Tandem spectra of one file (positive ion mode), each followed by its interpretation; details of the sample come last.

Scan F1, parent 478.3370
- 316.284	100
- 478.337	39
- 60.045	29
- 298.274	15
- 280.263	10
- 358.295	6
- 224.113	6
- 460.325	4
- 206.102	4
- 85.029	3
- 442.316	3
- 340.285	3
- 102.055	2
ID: The ion is C24H48NO8+. Likely class: Sphingolipids. tR 6.7 min.
Annotated peaks: 60.045 C2H6NO+; 224.113 C8H18NO6+; 280.263 C18H34NO+ loss of C6H14O7; 298.274 C18H36NO2+ loss of C6H12O6; 316.284 C18H38NO3+ loss of C6H10O5; 358.295 C20H40NO4+ loss of C4H8O4; 478.337 C24H48NO8+ precursor

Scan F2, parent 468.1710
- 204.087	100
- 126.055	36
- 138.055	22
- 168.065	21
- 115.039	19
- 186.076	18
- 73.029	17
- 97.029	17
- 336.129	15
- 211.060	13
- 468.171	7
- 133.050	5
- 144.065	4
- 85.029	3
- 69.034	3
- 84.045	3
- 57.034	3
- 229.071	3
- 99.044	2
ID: The ion is C18H30NO13+. tR 6.3 min.
Annotated peaks: 73.029 C3H5O2+; 97.029 C5H5O2+; 115.039 C5H7O3+; 126.055 C6H8NO2+; 133.050 C5H9O4+; 138.055 C7H8NO2+; 168.065 C8H10NO3+; 186.076 C8H12NO4+; 204.087 C8H14NO5+; 211.060 C10H11O5+; 336.129 C13H22NO9+ loss of C5H8O4; 468.171 C18H30NO13+ precursor

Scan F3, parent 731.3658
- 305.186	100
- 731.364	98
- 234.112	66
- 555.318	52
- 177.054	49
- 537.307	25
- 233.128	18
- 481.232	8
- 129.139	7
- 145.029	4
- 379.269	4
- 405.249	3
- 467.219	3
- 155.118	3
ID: Likely formula C40H50N4O9 ([M+H]+, ion C40H51N4O9+). Likely class: Cinnamic acids and derivatives. tR 5.1 min.
Structure candidates for C40H50N4O9 [M+H]+, most likely first: COc1cc(C=CC(=O)NCCCNCCCCN(CCCNC(=O)C=Cc2ccc(O)c(OC)c2)C(=O)C=Cc2ccc(O)c(OC)c2)ccc1O (in silico) (0.21); none of these (0.79)
Annotated peaks: 129.139 C7H17N2+; 177.054 C10H9O3+; 233.128 C13H17N2O2+; 234.112 C13H16NO3+; 305.186 C17H25N2O3+; 481.232 C27H33N2O6+; 555.318 C30H43N4O6+ loss of C10H8O3; 731.364 C40H51N4O9+ precursor

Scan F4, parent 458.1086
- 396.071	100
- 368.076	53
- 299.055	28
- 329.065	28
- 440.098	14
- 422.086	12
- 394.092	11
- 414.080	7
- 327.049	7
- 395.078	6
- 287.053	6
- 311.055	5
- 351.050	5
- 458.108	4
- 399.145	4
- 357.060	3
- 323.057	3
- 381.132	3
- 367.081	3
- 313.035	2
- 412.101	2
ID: Tentative composition C22H20NO10+. tR 4.7 min.
Annotated peaks: 299.055 C16H11O6+ loss of C6H9NO4; 311.055 C17H11O6+ loss of C5H9NO4; 327.049 C17H11O7+ loss of C5H9NO3; 329.065 C17H13O7+ loss of C5H7NO3; 351.050 C19H11O7+ loss of C3H9NO3; 368.076 C19H14NO7+ loss of C3H6O3; 394.092 C21H16NO7+ loss of CH2O2 + H2O; 395.078 C21H15O8+ loss of CH5NO2; 396.071 C20H14NO8+ loss of C2H6O2; 422.086 C22H16NO8+ loss of 2 H2O; 440.098 C22H18NO9+ loss of H2O; 458.108 C22H20NO10+ precursor

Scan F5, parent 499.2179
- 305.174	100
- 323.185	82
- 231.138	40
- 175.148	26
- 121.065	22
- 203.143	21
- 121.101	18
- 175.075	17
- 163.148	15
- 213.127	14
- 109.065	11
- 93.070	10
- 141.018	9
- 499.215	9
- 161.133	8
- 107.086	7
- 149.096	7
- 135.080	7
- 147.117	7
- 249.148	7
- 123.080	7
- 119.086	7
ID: The ion is C24H35O11+. tR 5.8 min.
Annotated peaks: 93.070 C7H9+; 107.086 C8H11+; 109.065 C7H9O+; 119.086 C9H11+; 121.065 C8H9O+; 121.101 C9H13+; 123.080 C8H11O+; 135.080 C9H11O+; 141.018 C6H5O4+; 147.117 C11H15+; 149.096 C10H13O+; 161.133 C12H17+; 163.148 C12H19+; 175.075 C11H11O2+; 175.148 C13H19+; 203.143 C14H19O+; 213.127 C15H17O+; 231.138 C15H19O2+; 249.148 C15H21O3+; 305.174 C18H25O4+ loss of C6H10O7; 323.185 C18H27O5+ loss of C6H8O6; 499.215 C24H35O11+ precursor

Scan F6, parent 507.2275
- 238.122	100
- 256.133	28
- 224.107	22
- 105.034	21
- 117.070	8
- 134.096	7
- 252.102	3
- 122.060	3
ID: C32H30N2O4, seen as [M+H]+. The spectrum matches Asperphenamate, c1ccccc1CC(NC(=O)c1ccccc1)C(=O)OCC(Cc1ccccc1)NC(=O)c1ccccc1 (MSI level 2). Class: Organic acids and derivatives > Carboxylic acids and derivatives. tR 7.8 min.
Annotated peaks: 105.034 C7H5O+ benzoyl; 117.070 C9H9+; 134.096 C9H12N+; 224.107 C15H14NO+ (*C(Cc1ccccc1)NC(=O)c1ccccc1); 238.122 C16H16NO+ (*CC(Cc1ccccc1)NC(=O)c1ccccc1); 256.133 C16H18NO2+

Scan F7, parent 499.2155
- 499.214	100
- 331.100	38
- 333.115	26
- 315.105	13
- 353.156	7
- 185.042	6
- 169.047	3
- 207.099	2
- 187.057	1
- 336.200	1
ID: Likely formula C22H36O11 ([M+Na]+, ion C22H36NaO11+). tR 4.8 min.
Annotated peaks: 169.047 C6H10NaO4+; 185.042 C6H10NaO5+; 207.099 C10H16NaO3+; 315.105 C12H20NaO8+ loss of C10H16O3; 331.100 C12H20NaO9+ loss of C10H16O2; 333.115 C12H22NaO9+ loss of C10H14O2; 353.156 C16H26NaO7+ loss of C6H10O4; 499.214 C22H36NaO11+ precursor

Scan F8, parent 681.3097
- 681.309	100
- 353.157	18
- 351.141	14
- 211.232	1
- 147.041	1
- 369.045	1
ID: The ion is C32H50NaO14+. tR 5.8 min.
Annotated peaks: 351.141 C16H24NaO7+; 353.157 C16H26NaO7+; 681.309 C32H50NaO14+ precursor

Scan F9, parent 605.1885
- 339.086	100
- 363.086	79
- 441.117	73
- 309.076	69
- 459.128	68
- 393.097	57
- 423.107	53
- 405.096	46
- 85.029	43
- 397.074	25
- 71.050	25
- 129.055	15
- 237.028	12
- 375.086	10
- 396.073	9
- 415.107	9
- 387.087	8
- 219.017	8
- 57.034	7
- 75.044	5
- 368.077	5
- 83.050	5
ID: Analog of embinin (COc1ccc(-c2cc(=O)c3c(O)c(C4OC(CO)C(O)C(O)C4OC4OC(C)C(O)C(O)C4O)c(OC)cc3o2)cc1); mass difference -2.0157, -H2. That gives C29H32O14 ([M+H]+). The link is tentative. tR 4.7 min.
Annotated peaks: 71.050 C4H7O+; 85.029 C4H5O2+; 129.055 C6H9O3+; 309.076 C18H13O5+; 339.086 C19H15O6+; 363.086 C21H15O6+; 393.097 C22H17O7+; 423.107 C23H19O8+ loss of C6H14O6; 441.117 C23H21O9+ loss of C6H12O5

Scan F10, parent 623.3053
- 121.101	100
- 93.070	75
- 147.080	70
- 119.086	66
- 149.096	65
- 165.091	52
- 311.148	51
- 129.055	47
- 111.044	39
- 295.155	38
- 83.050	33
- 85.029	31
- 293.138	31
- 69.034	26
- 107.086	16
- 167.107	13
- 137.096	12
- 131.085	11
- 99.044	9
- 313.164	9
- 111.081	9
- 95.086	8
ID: The ion is C32H47O12+. tR 7.2 min.
Annotated peaks: 69.034 C4H5O+; 83.050 C5H7O+; 85.029 C4H5O2+; 93.070 C7H9+; 95.086 C7H11+; 99.044 C5H7O2+; 107.086 C8H11+; 111.044 C6H7O2+; 111.081 C7H11O+; 119.086 C9H11+; 121.101 C9H13+; 129.055 C6H9O3+; 131.085 C10H11+; 137.096 C9H13O+; 147.080 C10H11O+; 149.096 C10H13O+; 165.091 C10H13O2+; 167.107 C10H15O2+; 293.138 C16H21O5+; 295.155 C16H23O5+; 311.148 C16H23O6+; 313.164 C16H25O6+

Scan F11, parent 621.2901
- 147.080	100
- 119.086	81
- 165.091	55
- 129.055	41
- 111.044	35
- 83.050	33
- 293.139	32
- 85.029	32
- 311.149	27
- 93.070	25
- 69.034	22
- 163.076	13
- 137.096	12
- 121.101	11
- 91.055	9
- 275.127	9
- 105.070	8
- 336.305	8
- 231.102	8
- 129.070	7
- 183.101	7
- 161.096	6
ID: The ion is C32H45O12+. tR 6.6 min.
Annotated peaks: 69.034 C4H5O+; 83.050 C5H7O+; 85.029 C4H5O2+; 91.055 C7H7+; 93.070 C7H9+; 105.070 C8H9+; 111.044 C6H7O2+; 119.086 C9H11+; 121.101 C9H13+; 129.055 C6H9O3+; 129.070 C10H9+; 137.096 C9H13O+; 147.080 C10H11O+; 161.096 C11H13O+; 163.076 C10H11O2+; 165.091 C10H13O2+; 183.101 C10H15O3+; 231.102 C14H15O3+; 275.127 C16H19O4+; 293.139 C16H21O5+; 311.149 C16H23O6+

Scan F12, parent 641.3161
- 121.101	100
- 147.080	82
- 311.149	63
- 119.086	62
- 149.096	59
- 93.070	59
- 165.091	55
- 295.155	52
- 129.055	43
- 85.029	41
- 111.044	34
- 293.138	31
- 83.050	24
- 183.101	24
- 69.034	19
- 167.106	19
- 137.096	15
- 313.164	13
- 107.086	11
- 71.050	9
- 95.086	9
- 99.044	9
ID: The ion is C32H49O13+. tR 7.3 min.
Annotated peaks: 69.034 C4H5O+; 71.050 C4H7O+; 83.050 C5H7O+; 85.029 C4H5O2+; 93.070 C7H9+; 95.086 C7H11+; 99.044 C5H7O2+; 107.086 C8H11+; 111.044 C6H7O2+; 119.086 C9H11+; 121.101 C9H13+; 129.055 C6H9O3+; 137.096 C9H13O+; 147.080 C10H11O+; 149.096 C10H13O+; 165.091 C10H13O2+; 167.106 C10H15O2+; 183.101 C10H15O3+; 293.138 C16H21O5+; 295.155 C16H23O5+; 311.149 C16H23O6+; 313.164 C16H25O6+

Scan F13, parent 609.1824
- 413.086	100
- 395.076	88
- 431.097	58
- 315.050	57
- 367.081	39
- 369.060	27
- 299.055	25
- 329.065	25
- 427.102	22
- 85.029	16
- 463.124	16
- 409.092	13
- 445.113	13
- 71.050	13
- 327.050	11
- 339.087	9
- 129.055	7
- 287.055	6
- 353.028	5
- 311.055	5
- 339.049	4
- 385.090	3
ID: Likely formula C28H32O15 ([M+H]+, ion C28H33O15+). tR 5.1 min.
Annotated peaks: 71.050 C4H7O+; 85.029 C4H5O2+; 129.055 C6H9O3+; 287.055 C15H11O6+; 299.055 C16H11O6+; 311.055 C17H11O6+; 315.050 C16H11O7+; 327.050 C17H11O7+; 329.065 C17H13O7+; 339.087 C19H15O6+; 367.081 C20H15O7+; 369.060 C19H13O8+; 413.086 C21H17O9+ loss of C7H16O6; 427.102 C22H19O9+ loss of C6H14O6; 431.097 C21H19O10+ loss of C7H14O5; 445.113 C22H21O10+ loss of C6H12O5; 463.124 C22H23O11+ loss of C6H10O4

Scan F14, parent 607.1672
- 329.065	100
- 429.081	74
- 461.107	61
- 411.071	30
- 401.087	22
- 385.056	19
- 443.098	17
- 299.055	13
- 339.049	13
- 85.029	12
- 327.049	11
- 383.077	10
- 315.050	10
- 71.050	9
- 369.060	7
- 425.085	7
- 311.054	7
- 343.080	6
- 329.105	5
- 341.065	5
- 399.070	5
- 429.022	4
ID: Likely formula C28H30O15 ([M+H]+, ion C28H31O15+). tR 5.2 min.
Annotated peaks: 71.050 C4H7O+; 85.029 C4H5O2+; 299.055 C16H11O6+; 311.054 C17H11O6+; 315.050 C16H11O7+; 327.049 C17H11O7+; 329.065 C17H13O7+; 339.049 C18H11O7+; 341.065 C18H13O7+; 343.080 C18H15O7+; 369.060 C19H13O8+; 383.077 C20H15O8+; 385.056 C19H13O9+; 399.070 C20H15O9+; 401.087 C20H17O9+; 411.071 C21H15O9+ loss of C7H16O6; 429.081 C21H17O10+ loss of C7H14O5; 443.098 C22H19O10+ loss of C6H12O5; 461.107 C22H21O11+ loss of C6H10O4

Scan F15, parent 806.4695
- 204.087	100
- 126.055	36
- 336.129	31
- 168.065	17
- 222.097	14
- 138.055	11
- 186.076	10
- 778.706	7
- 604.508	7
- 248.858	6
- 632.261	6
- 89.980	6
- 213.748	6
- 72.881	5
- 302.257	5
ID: Likely formula C43H67NO13 ([M+H]+, ion C43H68NO13+). tR 6.0 min.
Annotated peaks: 126.055 C6H8NO2+; 138.055 C7H8NO2+; 168.065 C8H10NO3+; 186.076 C8H12NO4+; 204.087 C8H14NO5+; 222.097 C8H16NO6+; 336.129 C13H22NO9+

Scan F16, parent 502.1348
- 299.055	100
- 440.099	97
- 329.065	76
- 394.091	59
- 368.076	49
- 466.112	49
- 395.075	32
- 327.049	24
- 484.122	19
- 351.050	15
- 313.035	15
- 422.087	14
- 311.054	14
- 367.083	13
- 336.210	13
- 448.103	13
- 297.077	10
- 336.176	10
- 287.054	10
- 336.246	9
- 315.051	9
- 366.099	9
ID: Tentative composition C24H24NO11+. tR 4.8 min.
Annotated peaks: 297.077 C17H13O5+; 299.055 C16H11O6+; 311.054 C17H11O6+ loss of C7H13NO5; 313.035 C16H9O7+ loss of C8H15NO4; 315.051 C16H11O7+ loss of C8H13NO4; 327.049 C17H11O7+ loss of C7H13NO4; 329.065 C17H13O7+ loss of C7H11NO4; 351.050 C19H11O7+ loss of C5H13NO4; 366.099 C20H16NO6+ loss of C4H8O5; 368.076 C19H14NO7+ loss of C5H10O4; 394.091 C21H16NO7+ loss of C3H8O4; 395.075 C21H15O8+ loss of C3H9NO3; 422.087 C22H16NO8+ loss of C2H8O3; 440.099 C22H18NO9+ loss of C2H6O2; 448.103 C24H18NO8+ loss of 3 H2O; 466.112 C24H20NO9+ loss of 2 H2O; 484.122 C24H22NO10+ loss of H2O

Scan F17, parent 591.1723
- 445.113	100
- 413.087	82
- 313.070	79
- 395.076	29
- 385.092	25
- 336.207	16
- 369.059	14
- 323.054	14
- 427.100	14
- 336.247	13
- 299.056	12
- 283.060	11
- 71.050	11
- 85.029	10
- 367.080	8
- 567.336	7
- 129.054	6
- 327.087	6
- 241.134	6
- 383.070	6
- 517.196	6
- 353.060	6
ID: Likely formula C28H30O14 ([M+H]+, ion C28H31O14+). Likely class: Flavonoids. tR 5.5 min.
Annotated peaks: 71.050 C4H7O+; 85.029 C4H5O2+; 129.054 C6H9O3+; 283.060 C16H11O5+; 299.056 C16H11O6+; 313.070 C17H13O6+; 323.054 C18H11O6+; 327.087 C18H15O6+; 336.207 C23H28O2+•; 367.080 C20H15O7+; 369.059 C19H13O8+; 385.092 C20H17O8+; 395.076 C21H15O8+ loss of C7H16O6; 413.087 C21H17O9+ loss of C7H14O5; 445.113 C22H21O10+ loss of C6H10O4

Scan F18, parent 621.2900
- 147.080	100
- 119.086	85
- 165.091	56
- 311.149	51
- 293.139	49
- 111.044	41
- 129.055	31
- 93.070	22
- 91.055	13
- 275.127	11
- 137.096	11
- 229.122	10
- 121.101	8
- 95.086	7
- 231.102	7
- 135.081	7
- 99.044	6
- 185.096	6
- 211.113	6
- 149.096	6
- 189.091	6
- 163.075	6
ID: The ion is C32H45O12+. tR 7.2 min.
Annotated peaks: 91.055 C7H7+; 93.070 C7H9+; 95.086 C7H11+; 99.044 C5H7O2+; 111.044 C6H7O2+; 119.086 C9H11+; 121.101 C9H13+; 129.055 C6H9O3+; 135.081 C9H11O+; 137.096 C9H13O+; 147.080 C10H11O+; 149.096 C10H13O+; 163.075 C10H11O2+; 165.091 C10H13O2+; 185.096 C13H13O+; 189.091 C12H13O2+; 211.113 C15H15O+; 229.122 C15H17O2+; 231.102 C14H15O3+; 275.127 C16H19O4+; 293.139 C16H21O5+; 311.149 C16H23O6+

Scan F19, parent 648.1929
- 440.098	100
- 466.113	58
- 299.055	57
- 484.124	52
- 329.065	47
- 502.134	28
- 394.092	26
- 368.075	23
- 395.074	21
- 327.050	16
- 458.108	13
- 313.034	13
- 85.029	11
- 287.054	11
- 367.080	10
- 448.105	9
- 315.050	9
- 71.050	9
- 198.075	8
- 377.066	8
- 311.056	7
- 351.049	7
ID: The ion is C30H34NO15+. tR 4.8 min.
Annotated peaks: 71.050 C4H7O+; 85.029 C4H5O2+; 198.075 C9H12NO4+; 299.055 C16H11O6+; 311.056 C17H11O6+; 313.034 C16H9O7+; 315.050 C16H11O7+; 327.050 C17H11O7+; 329.065 C17H13O7+; 351.049 C19H11O7+; 367.080 C20H15O7+; 368.075 C19H14NO7+; 377.066 C21H13O7+; 394.092 C21H16NO7+; 440.098 C22H18NO9+; 458.108 C22H20NO10+ loss of C8H14O5; 466.113 C24H20NO9+ loss of C6H14O6; 484.124 C24H22NO10+ loss of C6H12O5; 502.134 C24H24NO11+ loss of C6H10O4

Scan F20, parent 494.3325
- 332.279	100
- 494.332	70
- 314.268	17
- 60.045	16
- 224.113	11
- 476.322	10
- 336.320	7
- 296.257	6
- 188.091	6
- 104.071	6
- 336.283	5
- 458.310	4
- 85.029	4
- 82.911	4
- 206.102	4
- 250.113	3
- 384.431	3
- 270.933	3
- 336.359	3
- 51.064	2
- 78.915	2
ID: Likely formula C24H47NO9 ([M+H]+, ion C24H48NO9+). Likely class: Fatty Acyls. tR 6.1 min.
Annotated peaks: 60.045 C2H6NO+; 104.071 C4H10NO2+; 188.091 C8H14NO4+; 224.113 C8H18NO6+; 332.279 C18H38NO4+ loss of C6H10O5; 458.310 C24H44NO7+ loss of 2 H2O; 476.322 C24H46NO8+ loss of H2O; 494.332 C24H48NO9+ precursor

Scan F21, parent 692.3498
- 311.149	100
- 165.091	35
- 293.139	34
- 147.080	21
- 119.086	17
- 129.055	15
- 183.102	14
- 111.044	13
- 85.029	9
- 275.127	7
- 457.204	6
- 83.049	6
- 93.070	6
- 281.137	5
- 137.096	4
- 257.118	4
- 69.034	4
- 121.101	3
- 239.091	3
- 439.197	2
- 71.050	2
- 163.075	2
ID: Likely formula C32H50O15 ([M+NH4]+, ion C32H54NO15+). tR 5.2 min.
Annotated peaks: 83.049 C5H7O+; 85.029 C4H5O2+; 93.070 C7H9+; 111.044 C6H7O2+; 119.086 C9H11+; 129.055 C6H9O3+; 137.096 C9H13O+; 147.080 C10H11O+; 165.091 C10H13O2+; 183.102 C10H15O3+; 275.127 C16H19O4+; 281.137 C15H21O5+; 293.139 C16H21O5+; 311.149 C16H23O6+

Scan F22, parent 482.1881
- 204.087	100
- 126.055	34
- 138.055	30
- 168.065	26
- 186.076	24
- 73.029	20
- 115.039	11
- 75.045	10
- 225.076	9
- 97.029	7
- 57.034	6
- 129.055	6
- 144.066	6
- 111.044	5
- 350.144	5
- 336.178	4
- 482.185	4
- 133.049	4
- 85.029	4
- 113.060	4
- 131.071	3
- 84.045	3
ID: The ion is C19H32NO13+. tR 5.3 min.
Annotated peaks: 57.034 C3H5O+; 73.029 C3H5O2+; 75.045 C3H7O2+; 85.029 C4H5O2+; 97.029 C5H5O2+; 111.044 C6H7O2+; 115.039 C5H7O3+; 126.055 C6H8NO2+; 129.055 C6H9O3+; 133.049 C5H9O4+; 138.055 C7H8NO2+; 144.066 C6H10NO3+; 168.065 C8H10NO3+; 186.076 C8H12NO4+; 204.087 C8H14NO5+; 225.076 C11H13O5+; 350.144 C14H24NO9+ loss of C5H8O4; 482.185 C19H32NO13+ precursor

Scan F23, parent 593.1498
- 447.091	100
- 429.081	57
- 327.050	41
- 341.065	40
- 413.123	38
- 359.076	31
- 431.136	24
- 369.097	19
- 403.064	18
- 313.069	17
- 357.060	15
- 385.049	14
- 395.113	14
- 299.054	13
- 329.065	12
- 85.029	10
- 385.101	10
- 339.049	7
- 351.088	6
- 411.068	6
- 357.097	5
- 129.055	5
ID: Likely formula C27H28O15 ([M+H]+, ion C27H29O15+). Likely class: Flavonoids. tR 4.9 min.
Annotated peaks: 85.029 C4H5O2+; 129.055 C6H9O3+; 299.054 C16H11O6+; 313.069 C17H13O6+; 327.050 C17H11O7+; 329.065 C17H13O7+; 339.049 C18H11O7+; 341.065 C18H13O7+; 351.088 C20H15O6+; 357.060 C18H13O8+; 357.097 C19H17O7+; 359.076 C18H15O8+; 369.097 C20H17O7+; 395.113 C22H19O7+ loss of C5H10O8; 413.123 C22H21O8+ loss of C5H8O7; 429.081 C21H17O10+ loss of C6H12O5; 431.136 C22H23O9+ loss of C5H6O6; 447.091 C21H19O11+ loss of C6H10O4

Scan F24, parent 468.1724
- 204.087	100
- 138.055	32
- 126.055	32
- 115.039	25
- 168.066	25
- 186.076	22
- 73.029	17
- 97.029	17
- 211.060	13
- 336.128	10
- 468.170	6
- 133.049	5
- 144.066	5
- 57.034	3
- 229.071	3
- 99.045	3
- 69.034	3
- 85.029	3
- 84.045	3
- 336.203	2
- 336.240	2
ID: The ion is C18H30NO13+. tR 5.1 min.
Structure candidates for C18H31NO14 [M+H-H2O]+, most likely first: CC(=O)NC1C(O)OC(COC2OCC(O)C(O)C2OC2OCC(O)C(O)C2O)C(O)C1O (0.27); CC(=O)NC1C(O)OC(COC2OCC(OC3OCC(O)C(O)C3O)C(O)C2O)C(O)C1O (in silico) (0.03); none of these (0.70)
Annotated peaks: 73.029 C3H5O2+; 97.029 C5H5O2+; 115.039 C5H7O3+; 126.055 C6H8NO2+; 133.049 C5H9O4+; 138.055 C7H8NO2+; 144.066 C6H10NO3+; 168.066 C8H10NO3+; 186.076 C8H12NO4+; 204.087 C8H14NO5+; 211.060 C10H11O5+; 336.128 C13H22NO9+ loss of C5H8O4; 468.170 C18H30NO13+ precursor

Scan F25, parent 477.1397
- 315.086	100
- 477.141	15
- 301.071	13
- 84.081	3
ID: The ion is C23H25O11+. Likely class: Flavonoids. tR 5.1 min.
Structure candidates for C23H24O11 [M+H]+, most likely first: cirsimarin, COc1cc2oc(-c3ccc(OC4OC(CO)C(O)C(O)C4O)cc3)cc(=O)c2c(O)c1OC (0.28); COc1ccc(-c2coc3c(OC)c(O)c(OC4OC(CO)C(O)C(O)C4O)cc3c2=O)cc1 (0.05); COc1cc(-c2oc3cc(O)cc(O)c3c(=O)c2OC2OC(CO)C(O)C(O)C2O)ccc1C (0.03); none of these (0.64)
Annotated peaks: 301.071 C16H13O6+ loss of C7H12O5; 315.086 C17H15O6+ loss of C6H10O5; 477.141 C23H25O11+ precursor

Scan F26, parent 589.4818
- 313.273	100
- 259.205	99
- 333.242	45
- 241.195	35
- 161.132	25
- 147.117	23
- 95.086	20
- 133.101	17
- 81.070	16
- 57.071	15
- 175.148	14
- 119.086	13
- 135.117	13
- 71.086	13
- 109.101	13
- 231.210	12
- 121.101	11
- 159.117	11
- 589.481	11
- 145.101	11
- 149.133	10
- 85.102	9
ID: Likely formula C37H64O5 ([M+H]+, ion C37H65O5+). tR 8.2 min.
Annotated peaks: 57.071 C4H9+; 71.086 C5H11+; 81.070 C6H9+; 85.102 C6H13+; 95.086 C7H11+; 109.101 C8H13+; 119.086 C9H11+; 121.101 C9H13+; 133.101 C10H13+; 135.117 C10H15+; 145.101 C11H13+; 147.117 C11H15+; 149.133 C11H17+; 159.117 C12H15+; 161.132 C12H17+; 175.148 C13H19+; 231.210 C17H27+; 241.195 C18H25+; 259.205 C18H27O+; 313.273 C19H37O3+; 333.242 C21H33O3+; 589.481 C37H65O5+ precursor

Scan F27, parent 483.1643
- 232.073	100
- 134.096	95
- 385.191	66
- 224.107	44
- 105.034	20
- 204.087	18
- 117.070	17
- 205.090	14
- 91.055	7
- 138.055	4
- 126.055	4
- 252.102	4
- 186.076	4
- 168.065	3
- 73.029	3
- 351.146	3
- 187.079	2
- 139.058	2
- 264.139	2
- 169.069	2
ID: Likely formula C25H27N2O6P ([M+H]+, ion C25H28N2O6P+). Likely class: Carboxylic acids and derivatives. tR 6.1 min.
Structure candidates for C25H27N2O6P [M+H]+, most likely first: O=C(NC(Cc1ccccc1)C(=O)NC(COP(=O)(O)O)Cc1ccccc1)c1ccccc1 (in silico) (0.23); none of these (0.77)
Annotated peaks: 91.055 C7H7+; 105.034 C7H5O+; 117.070 C9H9+; 126.055 C6H8NO2+; 134.096 C9H12N+; 138.055 C7H8NO2+; 224.107 C15H14NO+; 232.073 C9H15NO4P+; 252.102 C16H14NO2+; 385.191 C25H25N2O2+ loss of H3PO4

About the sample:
Sample origin: Senegalia roemeriana
Instrument: Orbitrap Fusion
Setting: botanical garden, adult live plants
Project: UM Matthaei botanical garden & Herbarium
